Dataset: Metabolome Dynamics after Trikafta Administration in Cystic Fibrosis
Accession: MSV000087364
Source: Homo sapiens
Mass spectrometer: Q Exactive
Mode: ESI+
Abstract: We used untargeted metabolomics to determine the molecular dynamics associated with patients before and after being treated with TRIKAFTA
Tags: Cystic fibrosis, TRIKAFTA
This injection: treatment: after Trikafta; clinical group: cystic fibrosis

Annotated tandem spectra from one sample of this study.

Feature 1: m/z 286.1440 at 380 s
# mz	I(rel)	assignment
57.0702	7.0	C4H9+
69.0701	6.6	C5H9+
115.0544	27.8	C9H7+ loss of C8H13NO3
118.9676	5.3
135.0442	27.3	C8H7O2+ loss of C9H13NO
143.0491	27.4	C10H7O+ loss of C7H13NO2
159.0447	5.8	C10H7O2+ loss of C7H13NO
169.1748	6.1
171.0441	16.3	C11H7O2+ loss of C6H13NO
173.0598	7.7	C11H9O2+ loss of C6H11NO
177.8831	5.3
201.0544	100.0	C12H9O3+ loss of C5H11N
227.2000	47.6
262.8933	15.2
286.1434	94.4	precursor
Which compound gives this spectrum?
Ion formula C17H20NO3+; adduct and structure open.

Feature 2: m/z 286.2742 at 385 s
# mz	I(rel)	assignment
55.0545	12.7	C4H7+
56.0498	15.0	C3H6N+
57.0701	6.5	C4H9+
67.0544	10.4	C5H7+
69.0699	9.7	C5H9+
71.0856	4.5	C5H11+
79.0541	4.7	C6H7+
81.0700	7.9	C6H9+
83.0854	7.2	C6H11+
93.0699	6.0	C7H9+ loss of C10H27NO2
95.0854	4.8	C7H11+ loss of C10H25NO2
238.2522	12.1	C16H32N+ loss of CH4O2
250.2529	8.3	C17H32N+ loss of 2 H2O
268.2632	100.0	C17H34NO+ loss of H2O
Best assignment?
C17H36NO2+; most likely C17H35NO2 as [M+H]+. No structure assigned. Likely class: Organooxygen compounds.

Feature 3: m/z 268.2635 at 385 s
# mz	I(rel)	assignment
55.0544	11.2	C4H7+
56.0497	14.7	C3H6N+
57.0701	7.5	C4H9+
60.0445	5.3	C2H6NO+
67.0542	10.4	C5H7+
69.0701	9.4	C5H9+ loss of C12H25NO
81.0697	13.9	C6H9+ loss of C11H25NO
82.0652	6.4	C5H8N+ loss of C12H26O
83.0855	6.8	C6H11+ loss of C11H23NO
95.0858	6.2	C7H11+ loss of C10H23NO
97.1014	5.6	C7H13+ loss of C10H21NO
143.8329	5.2
238.2528	8.9	C16H32N+ loss of CH2O
250.2529	8.1	C17H32N+ loss of H2O
268.2631	100.0	precursor
Identity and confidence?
Ion formula C17H34NO+; adduct and structure open. May be an in-source fragment of 2.

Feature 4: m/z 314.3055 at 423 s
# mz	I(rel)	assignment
55.0546	5.0	C4H7+
56.0497	11.6	C3H6N+
57.0701	35.7	C4H9+
67.0545	5.4	C5H7+
69.0700	5.0	C5H9+
70.0652	7.8	C4H8N+
71.0854	14.0	C5H11+
72.0808	88.1	C4H10N+
85.1010	7.7	C6H13+
88.0758	5.3	C4H10NO+
90.0913	60.2	C4H12NO+
95.0856	5.7	C7H11+
146.9975	5.5
165.0918	5.4
268.2996	7.8	C18H38N+ loss of CH2O2
270.3161	6.4	C18H40N+ loss of CO2
278.2844	7.0	C19H36N+ loss of 2 H2O
284.2939	18.3	C18H38NO+ loss of CH2O
296.2959	14.3
314.3052	100.0	precursor
Which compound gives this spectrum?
Ion formula C19H40NO2+; adduct and structure open.

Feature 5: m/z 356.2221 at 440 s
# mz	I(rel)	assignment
99.0439	6.2	C5H7O2+
135.0441	100.0	C8H7O2+
161.0961	39.0	C11H13O+ loss of C11H17NO2
311.1640	17.7	C20H23O3+ loss of C2H7N
Which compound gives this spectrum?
Ion formula C22H30NO3+; adduct and structure open.
